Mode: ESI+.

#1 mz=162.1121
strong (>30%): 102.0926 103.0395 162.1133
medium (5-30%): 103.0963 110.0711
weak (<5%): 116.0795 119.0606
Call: Ion formula C7H16NO3+; adduct and structure open. Class: Organonitrogen compounds. Confidence 1.00. Retention time: 16 s.
Annotated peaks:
  m/z 162.1133 C7H16NO3+ (precursor)
  m/z 103.0395 C4H7O3+
  m/z 102.0926 C5H12NO+

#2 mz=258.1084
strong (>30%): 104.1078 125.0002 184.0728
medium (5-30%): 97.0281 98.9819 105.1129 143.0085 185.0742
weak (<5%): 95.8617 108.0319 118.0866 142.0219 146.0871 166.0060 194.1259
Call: Ion formula C8H21NO6P+; adduct and structure open. Confidence 1.00. Retention time: 18 s.
Annotated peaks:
  m/z 184.0728 C5H15NO4P+
  m/z 143.0085 C2H8O5P+
  m/z 125.0002 C2H6O4P+
  m/z 104.1078 C5H14NO+
  m/z 97.0281 C5H5O2+

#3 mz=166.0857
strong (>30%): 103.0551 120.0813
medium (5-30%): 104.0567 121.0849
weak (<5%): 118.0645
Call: Best structure, with high confidence: Phenylalanine, NC(Cc1ccccc1)C(=O)O (C9H11NO2, [M+H]+). Confidence 0.92. Retention time: 29 s.
Candidates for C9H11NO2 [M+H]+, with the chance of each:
  Phenylalanine, NC(Cc1ccccc1)C(=O)O 92%
  none of these 8%
Annotated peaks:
  m/z 120.0813 C8H10N+ phenylalanine immonium
  m/z 118.0645 C8H8N+
  m/z 103.0551 C8H7+

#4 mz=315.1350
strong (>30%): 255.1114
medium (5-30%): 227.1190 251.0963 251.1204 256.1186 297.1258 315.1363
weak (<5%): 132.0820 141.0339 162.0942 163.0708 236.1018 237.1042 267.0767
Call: C17H19N2O4+; most likely C17H18N2O4 as [M+H]+. No structure assigned. Confidence 0.95. Retention time: 158 s.
Candidates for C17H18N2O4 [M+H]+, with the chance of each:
  DMCM, CCc1c(C(=O)OC)ncc2[nH]c3cc(OC)c(OC)cc3c12 17%
  none of these 83%
Annotated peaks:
  m/z 315.1363 C17H19N2O4+ (precursor)
  m/z 297.1258 C17H17N2O3+
  m/z 255.1114 C15H15N2O2+
  m/z 227.1190 C14H15N2O+

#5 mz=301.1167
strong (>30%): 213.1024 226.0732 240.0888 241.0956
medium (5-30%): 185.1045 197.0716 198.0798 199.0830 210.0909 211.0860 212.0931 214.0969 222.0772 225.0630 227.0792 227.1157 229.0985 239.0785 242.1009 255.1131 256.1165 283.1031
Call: C16H17N2O4+; most likely C16H16N2O4 as [M+H]+. No structure assigned. Confidence 0.77. Retention time: 221 s.
Annotated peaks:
  m/z 255.1131 C15H15N2O2+
  m/z 241.0956 C14H13N2O2+
  m/z 239.0785 C14H11N2O2+
  m/z 229.0985 C13H13N2O2+
  m/z 227.1157 C14H15N2O+
  m/z 225.0630 C13H9N2O2+
  m/z 222.0772 C11H12NO4+
  m/z 213.1024 C13H13N2O+
  m/z 212.0931 C10H14NO4+
  m/z 211.0860 C13H11N2O+
  m/z 210.0909 C14H12NO+
  m/z 197.0716 C12H9N2O+

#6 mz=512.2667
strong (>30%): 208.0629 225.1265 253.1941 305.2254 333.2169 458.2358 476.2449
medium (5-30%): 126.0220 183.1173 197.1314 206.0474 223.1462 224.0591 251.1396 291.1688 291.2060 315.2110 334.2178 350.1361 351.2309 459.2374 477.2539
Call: Ion formula C26H42NO7S+; adduct and structure open. Class: Steroids and steroid derivatives. Confidence 0.99. Retention time: 224 s.
Annotated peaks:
  m/z 476.2449 C26H38NO5S+
  m/z 458.2358 C26H36NO4S+
  m/z 305.2254 C23H29+
  m/z 253.1941 C19H25+
  m/z 225.1265 C16H17O+
  m/z 224.0591 C7H14NO5S+
  m/z 223.1462 C17H19+
  m/z 208.0629 C7H14NO4S+
  m/z 206.0474 C7H12NO4S+
  m/z 197.1314 C15H17+
  m/z 183.1173 C14H15+
  m/z 126.0220 C2H8NO3S+

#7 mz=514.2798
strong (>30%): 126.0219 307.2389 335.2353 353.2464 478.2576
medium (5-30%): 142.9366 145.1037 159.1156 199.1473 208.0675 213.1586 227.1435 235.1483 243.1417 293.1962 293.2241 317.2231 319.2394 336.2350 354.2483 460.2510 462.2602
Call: C26H44NO7S+; most likely C26H43NO7S as [M+H]+. No structure assigned. Confidence 0.88. Retention time: 241 s.
Candidates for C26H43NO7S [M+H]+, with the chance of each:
  7-oxo-taurodeoxycholate, CC(CCC(=O)NCCS(=O)(=O)O)C1CCC2C3C(=O)CC4CC(O)CCC4(C)C3CC(O)C12C 17%
  none of these 83%
Annotated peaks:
  m/z 478.2576 C26H40NO5S+
  m/z 460.2510 C26H38NO4S+
  m/z 335.2353 C24H31O+
  m/z 319.2394 C24H31+
  m/z 317.2231 C24H29+
  m/z 307.2389 C23H31+
  m/z 243.1417 C13H23O2S+
  m/z 235.1483 C18H19+
  m/z 199.1473 C15H19+
  m/z 159.1156 C12H15+
  m/z 145.1037 C8H17S+
  m/z 126.0219 C2H8NO3S+

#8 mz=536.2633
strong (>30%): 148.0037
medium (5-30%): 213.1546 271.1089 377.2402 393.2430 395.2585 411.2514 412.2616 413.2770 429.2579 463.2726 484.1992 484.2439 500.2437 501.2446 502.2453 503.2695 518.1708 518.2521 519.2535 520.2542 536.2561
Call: C26H43NNaO7S+; most likely C26H43NO7S as [M+Na]+. No structure assigned. Confidence 0.94. Retention time: 244 s.
Annotated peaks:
  m/z 518.2521 C26H41NNaO6S+
  m/z 429.2579 C24H38NaO5+

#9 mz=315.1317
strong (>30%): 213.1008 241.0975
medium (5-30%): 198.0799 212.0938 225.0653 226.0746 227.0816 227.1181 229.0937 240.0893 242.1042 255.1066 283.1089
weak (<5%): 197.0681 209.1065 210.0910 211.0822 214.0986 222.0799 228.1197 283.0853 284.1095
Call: C17H19N2O4+; most likely C17H18N2O4 as [M+H]+. No structure assigned. Confidence 0.91. Retention time: 249 s.
Annotated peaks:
  m/z 283.1089 C16H15N2O3+
  m/z 241.0975 C14H13N2O2+
  m/z 227.1181 C14H15N2O+
  m/z 227.0816 C13H11N2O2+
  m/z 225.0653 C13H9N2O2+
  m/z 213.1008 C13H13N2O+
  m/z 210.0910 C14H12NO+

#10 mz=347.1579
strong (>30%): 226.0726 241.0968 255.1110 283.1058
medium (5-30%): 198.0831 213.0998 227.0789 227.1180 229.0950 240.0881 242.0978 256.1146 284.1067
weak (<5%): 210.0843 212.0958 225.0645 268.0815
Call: C18H23N2O5+; most likely C18H22N2O5 as [M+H]+. No structure assigned. Confidence 0.95. Retention time: 250 s.
Annotated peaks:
  m/z 283.1058 C16H15N2O3+
  m/z 255.1110 C15H15N2O2+
  m/z 241.0968 C14H13N2O2+
  m/z 240.0881 C11H14NO5+
  m/z 229.0950 C13H13N2O2+
  m/z 227.1180 C14H15N2O+
  m/z 226.0726 C10H12NO5+

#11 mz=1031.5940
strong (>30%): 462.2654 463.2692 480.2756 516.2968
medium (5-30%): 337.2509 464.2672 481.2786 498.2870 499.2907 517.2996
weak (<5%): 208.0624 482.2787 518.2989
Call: Ion formula C52H91N2O14S2+; adduct and structure open. Confidence 1.00. Retention time: 258 s.
Candidates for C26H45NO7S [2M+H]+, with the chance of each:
  Taurocholic acid, CC(CCC(=O)NCCS(=O)(=O)O)C1CCC2C3C(O)CC4CC(O)CCC4(C)C3CC(O)C12C 30%
  CC1CC(O)CC2CC(O)C3C(CC(O)C4(C)C(C(C)CCC(=O)NCCS(=O)(=O)O)CCC34)C12 3%
  none of these 67%

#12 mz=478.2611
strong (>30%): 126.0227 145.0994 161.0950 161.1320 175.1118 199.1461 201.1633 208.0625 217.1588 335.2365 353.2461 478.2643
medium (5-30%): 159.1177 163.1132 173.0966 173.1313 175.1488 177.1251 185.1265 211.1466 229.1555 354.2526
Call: C26H40NO5S+; most likely C26H39NO5S as [M+H]+. No structure assigned. Class: Steroids and steroid derivatives. Confidence 0.88. Retention time: 287 s.
Candidates, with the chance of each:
  CC(CCC(=O)NCCS(=O)(=O)O)C1CCC2C3C=CC4=CC(=O)CCC4(C)C3CCC12C as [M+H]+ (in silico) 17%
  CC(CCC(=O)NCCS(=O)(=O)O)C1CCC2C3C(O)CC4=CC(=O)CCC4(C)C3CCC12C as [M+H-H2O]+ 6%
  none of these 77%
Annotated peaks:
  m/z 478.2643 C26H40NO5S+ (precursor)
  m/z 353.2461 C24H33O2+
  m/z 217.1588 C15H21O+
  m/z 211.1466 C16H19+
  m/z 208.0625 C7H14NO4S+
  m/z 201.1633 C15H21+
  m/z 199.1461 C15H19+
  m/z 175.1488 C13H19+
  m/z 175.1118 C12H15O+
  m/z 173.1313 C13H17+
  m/z 173.0966 C12H13O+
  m/z 161.1320 C12H17+
  m/z 161.0950 C11H13O+
  m/z 159.1177 C12H15+
  m/z 145.0994 C11H13+
  m/z 126.0227 C2H8NO3S+

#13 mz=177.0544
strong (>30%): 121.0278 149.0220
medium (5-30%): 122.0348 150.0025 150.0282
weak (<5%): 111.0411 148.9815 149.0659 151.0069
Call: Ion formula C10H9O3+; adduct and structure open. Class: Benzene and substituted derivatives. Confidence 0.99. Retention time: 293 s.
Annotated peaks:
  m/z 149.0220 C8H5O3+
  m/z 121.0278 C7H5O2+

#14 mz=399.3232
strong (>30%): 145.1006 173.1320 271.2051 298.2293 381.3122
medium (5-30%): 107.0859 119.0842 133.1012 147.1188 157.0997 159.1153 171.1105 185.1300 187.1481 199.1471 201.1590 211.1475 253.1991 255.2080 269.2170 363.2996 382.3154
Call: Ion formula C27H43O2+; adduct and structure open. Confidence 1.00. Retention time: 300 s.
Annotated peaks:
  m/z 381.3122 C27H41O+
  m/z 271.2051 C19H27O+
  m/z 255.2080 C19H27+
  m/z 211.1475 C16H19+
  m/z 199.1471 C15H19+
  m/z 187.1481 C14H19+
  m/z 173.1320 C13H17+
  m/z 159.1153 C12H15+
  m/z 157.0997 C12H13+
  m/z 145.1006 C11H13+
  m/z 133.1012 C10H13+
  m/z 119.0842 C9H11+
  m/z 107.0859 C8H11+

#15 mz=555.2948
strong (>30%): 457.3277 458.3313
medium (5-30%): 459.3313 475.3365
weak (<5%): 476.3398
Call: C27H48NaO8S+; most likely C27H48O8S as [M+Na]+. No structure assigned. Class: Steroids and steroid derivatives. Confidence 0.96. Retention time: 300 s.
Candidates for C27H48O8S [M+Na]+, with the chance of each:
  CC(CO)C(CCC(C)C1CCC2C3C(O)CC4CC(O)CCC4(C)C3CC(O)C12C)OS(=O)(=O)O (in silico) 7%
  CC(CCCC(CO)CO)C1CCC2C3C(O)CC4CC(OS(=O)(=O)O)CCC4(C)C3CC(O)C12C 3%
  none of these 90%
Annotated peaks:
  m/z 475.3365 C27H48NaO5+
  m/z 457.3277 C27H46NaO4+

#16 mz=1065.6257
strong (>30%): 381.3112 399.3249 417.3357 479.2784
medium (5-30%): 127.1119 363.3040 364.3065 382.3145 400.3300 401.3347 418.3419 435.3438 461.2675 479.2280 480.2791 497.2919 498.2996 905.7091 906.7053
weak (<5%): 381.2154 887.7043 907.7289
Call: Tentative composition C54H97O16S2+. Confidence 0.65. Retention time: 300 s.
Annotated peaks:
  m/z 435.3438 C27H47O4+
  m/z 381.3112 C27H41O+
  m/z 127.1119 C8H15O+

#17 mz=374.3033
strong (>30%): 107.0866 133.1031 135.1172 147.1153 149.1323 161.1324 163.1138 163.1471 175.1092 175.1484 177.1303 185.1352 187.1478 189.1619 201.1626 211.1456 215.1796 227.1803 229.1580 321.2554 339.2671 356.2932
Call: Level 3: related to the [M+H-H2O]+ ion of glycodeoxycholic acid, CC(CCC(=O)NCC(=O)O)C1CCC2C3CCC4CC(O)CCC4(C)C3CC(O)C12C, with -C2H2O2 (-58.0055 Da). Ion formula C24H40NO2+. Treat the relationship as a lead only. Retention time: 305 s.
Annotated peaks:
  m/z 356.2932 C24H38NO+
  m/z 339.2671 C24H35O+
  m/z 321.2554 C24H33+
  m/z 229.1580 C16H21O+
  m/z 227.1803 C17H23+
  m/z 215.1796 C16H23+
  m/z 201.1626 C15H21+
  m/z 189.1619 C14H21+
  m/z 187.1478 C14H19+
  m/z 175.1484 C13H19+
  m/z 161.1324 C12H17+
  m/z 149.1323 C11H17+
  m/z 147.1153 C11H15+
  m/z 135.1172 C10H15+
  m/z 107.0866 C8H11+

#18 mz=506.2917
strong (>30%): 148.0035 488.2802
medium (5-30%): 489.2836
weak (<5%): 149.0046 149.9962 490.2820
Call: C26H45NNaO5S+; most likely C26H45NO5S as [M+Na]+. No structure assigned. Confidence 1.00. Retention time: 320 s.
Candidates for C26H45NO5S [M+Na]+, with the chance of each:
  CC(CCC(=O)NCCS(=O)(=O)O)C1CCC2C3C(O)CC4CCCCC4(C)C3CCC12C 8%
  CC(CCC(=O)NCCS(=O)(=O)O)C1CCC2C3CCC4CC(O)CCC4(C)C3CC(C)C12 4%
  none of these 88%
Annotated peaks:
  m/z 488.2802 C26H43NNaO4S+

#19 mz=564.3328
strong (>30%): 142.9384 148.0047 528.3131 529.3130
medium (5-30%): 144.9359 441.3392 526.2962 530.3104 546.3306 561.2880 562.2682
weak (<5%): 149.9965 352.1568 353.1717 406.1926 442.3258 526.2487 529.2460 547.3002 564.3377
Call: C29H51NNaO6S+; most likely C29H51NO6S as [M+Na]+. No structure assigned. Confidence 0.96. Retention time: 326 s.
Candidates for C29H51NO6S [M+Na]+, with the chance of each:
  3alpha,7alpha-dihydroxy-5beta-cholestan-26-oyl taurine, CC(CCCC(C)C1CCC2C3C(O)CC4CC(O)CCC4(C)C3CCC12C)C(=O)NCCS(=O)(=O)O 10%
  CC(C)OC1CCC2(C)C(C1)CC(O)C1C2CCC2(C)C(C(C)CCC(=O)NCCS(=O)(=O)O)CCC12 3%
  none of these 87%
Annotated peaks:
  m/z 564.3377 C29H51NNaO6S+ (precursor)
  m/z 149.9965 C5H5NNaOS+

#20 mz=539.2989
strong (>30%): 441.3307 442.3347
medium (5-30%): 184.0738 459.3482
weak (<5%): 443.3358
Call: C27H48NaO7S+; most likely C27H48O7S as [M+Na]+. No structure assigned. Confidence 0.98. Retention time: 330 s.
Annotated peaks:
  m/z 459.3482 C27H48NaO4+
  m/z 441.3307 C27H46NaO3+

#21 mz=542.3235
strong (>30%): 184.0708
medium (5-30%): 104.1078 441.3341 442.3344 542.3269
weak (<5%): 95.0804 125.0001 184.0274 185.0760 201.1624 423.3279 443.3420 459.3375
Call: LPC 20:5, C28H48NO7P, [M+H]+; lysophosphatidylcholine by its class-specific fragments. Retention time: 335 s.
Annotated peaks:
  m/z 542.3269 C28H49NO7P+ (precursor)
  m/z 442.3344 C28H44NO3+
  m/z 201.1624 C15H21+
  m/z 104.1078 C5H14NO+

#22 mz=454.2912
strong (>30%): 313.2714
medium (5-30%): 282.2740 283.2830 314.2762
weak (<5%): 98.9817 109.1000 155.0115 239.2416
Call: Level 3: LPE 16:0 | C21H44NO7P | [M+H]+. The spectrum gives chain length, not branching or attachment site. Retention time: 351 s.
Annotated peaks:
  m/z 313.2714 C19H37O3+
  m/z 109.1000 C8H13+

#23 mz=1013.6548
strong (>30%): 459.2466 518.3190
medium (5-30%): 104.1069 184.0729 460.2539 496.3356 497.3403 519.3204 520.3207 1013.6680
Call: Ion formula C48H100N2NaO14P2+; adduct and structure open. Confidence 0.99. Retention time: 354 s.
Annotated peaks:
  m/z 104.1069 C5H14NO+

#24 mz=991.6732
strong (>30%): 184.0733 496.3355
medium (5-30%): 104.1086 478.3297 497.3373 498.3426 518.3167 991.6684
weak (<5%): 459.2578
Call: Ion formula C48H101N2O14P2+; adduct and structure open. Class: Glycerophospholipids. Confidence 0.98. Retention time: 355 s.
Annotated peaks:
  m/z 991.6684 C48H101N2O14P2+ (precursor)
  m/z 104.1086 C5H14NO+

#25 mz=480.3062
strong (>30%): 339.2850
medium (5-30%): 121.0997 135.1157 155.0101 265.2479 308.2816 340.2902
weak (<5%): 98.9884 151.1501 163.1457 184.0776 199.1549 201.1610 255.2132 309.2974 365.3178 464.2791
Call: Lipid: LPE 18:1 (C23H46NO7P, [M+H]+). Retention time: 359 s.
Annotated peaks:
  m/z 339.2850 C21H39O3+
  m/z 255.2132 C19H27+
  m/z 155.0101 C3H8O5P+
  m/z 135.1157 C10H15+
  m/z 121.0997 C9H13+

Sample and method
Source given for the study: animalia
Instrument: maXis
Preparation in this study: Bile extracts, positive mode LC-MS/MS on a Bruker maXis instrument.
Method: positive mode LC-MS/MS, maXis
Material: bile
Study: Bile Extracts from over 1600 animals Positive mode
